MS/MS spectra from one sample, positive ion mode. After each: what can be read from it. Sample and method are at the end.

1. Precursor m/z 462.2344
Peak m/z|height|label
175.0761|192|C11H11O2+
187.1119|175|C13H15O+
201.1273|124|C14H17O+
203.1069|180|C13H15O2+
217.1232|133|C14H17O2+
229.1237|165|C15H17O2+
247.1335|405|C15H19O3+
265.1440|1000|C15H21O4+ loss of C6H15NO6
266.1475|174|
305.1380|120|
Interpretation: Likely formula C21H32O10 ([M+NH4]+, ion C21H36NO10+). Likely class: Prenol lipids. Eluted at 2.0 min.
Chance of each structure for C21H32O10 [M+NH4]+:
dihydrophaseic acid 4-O-glucoside, CC(C=CC1(O)C2(C)COC1(C)CC(OC1OC(CO)C(O)C(O)C1O)C2)=CC(=O)O: 27%
CC1C2(OC3OC(CO)C(O)C(O)C3O)CC34CC(=O)OC3(CC(O)C4C)C1(C)CO2: 5%
something else: 68%

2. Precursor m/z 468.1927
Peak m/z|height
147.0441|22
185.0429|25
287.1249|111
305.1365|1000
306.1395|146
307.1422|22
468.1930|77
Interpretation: Not annotated. Eluted at 2.0 min.

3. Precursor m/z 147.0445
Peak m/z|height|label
65.0392|137|C5H5+ loss of C4H2O2
75.0213|46|
91.0541|1000|C7H7+ loss of C2O2
92.0587|81|
119.0497|305|C8H7O+ loss of CO
119.0839|37|
120.0529|44|
129.0441|49|
147.0429|55|precursor
Interpretation: Composition C9H7O2+; not identified further. Eluted at 2.0 min.

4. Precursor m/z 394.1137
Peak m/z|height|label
85.0280|37|
106.0281|78|C6H4NO+
109.0294|51|C6H5O2+
124.0396|652|C6H6NO2+
125.0421|44|
127.0400|801|C6H7O3+
128.0419|51|
159.0284|59|C6H7O5+
268.0820|1000|C12H14NO6+ loss of C6H6O3
269.0856|129|
Interpretation: Likely formula C18H19NO9 ([M+H]+, ion C18H20NO9+). Eluted at 2.1 min.
Chance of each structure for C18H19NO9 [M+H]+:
Cc1occc(=O)c1OC1OC(COC(=O)c2cccnc2)C(O)C(O)C1O (in silico): 23%
something else: 77%

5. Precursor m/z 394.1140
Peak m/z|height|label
97.0304|33|
106.0291|68|C6H4NO+
109.0266|50|
124.0393|655|C6H6NO2+
125.0420|39|
127.0386|658|C6H7O3+
145.0502|42|C6H9O4+
159.0304|55|C6H7O5+
268.0819|1000|C12H14NO6+ loss of C6H6O3
269.0853|91|
Interpretation: Likely formula C18H19NO9 ([M+H]+, ion C18H20NO9+). Eluted at 2.1 min.
Chance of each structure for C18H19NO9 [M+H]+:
Cc1occc(=O)c1OC1OC(COC(=O)c2cccnc2)C(O)C(O)C1O (in silico): 23%
something else: 77%

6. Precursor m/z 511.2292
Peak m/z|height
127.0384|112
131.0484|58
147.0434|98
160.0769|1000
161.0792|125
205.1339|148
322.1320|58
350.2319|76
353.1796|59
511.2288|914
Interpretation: Unassigned. Eluted at 2.1 min.

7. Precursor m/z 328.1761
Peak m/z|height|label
109.1018|58|C8H13+
128.0346|187|C5H6NO3+
135.1176|62|C10H15+ loss of C6H11NO6
138.0565|72|C7H8NO2+ loss of C9H18O4
154.0496|59|C7H8NO3+ loss of C9H18O3
166.0506|61|C8H8NO3+ loss of C8H18O3
184.0618|130|C8H10NO4+ loss of C8H16O2
202.0714|1000|C8H12NO5+ loss of C8H14O
203.0737|76|
328.1765|343|precursor
Interpretation: Likely formula C16H25NO6 ([M+H]+, ion C16H26NO6+). Eluted at 2.2 min.

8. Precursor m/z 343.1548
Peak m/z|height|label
131.0494|501|C9H7O+
137.0598|1000|C8H9O2+
151.0762|242|C9H11O2+ loss of C11H12O3
159.0806|170|C11H11O+ loss of C9H12O4
163.0765|190|C10H11O2+ loss of C10H12O3
169.0657|143|C12H9O+ loss of C8H14O4
175.0753|392|C11H11O2+ loss of C9H12O3
201.0919|548|C13H13O2+ loss of C7H10O3
283.0966|475|C17H15O4+ loss of C3H8O
297.1127|502|C18H17O4+ loss of C2H6O
Interpretation: Composition C20H23O5+; not identified further. Eluted at 2.2 min.

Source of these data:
Source given for the study: food metagenome
Acquired on: maXis
Preparation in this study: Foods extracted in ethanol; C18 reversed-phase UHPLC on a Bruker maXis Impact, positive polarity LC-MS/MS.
Material: food
Method: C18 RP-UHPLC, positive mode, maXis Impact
Dose: 1x dilution
Extract: ethanol
Study: FOOD Project - Plate 1
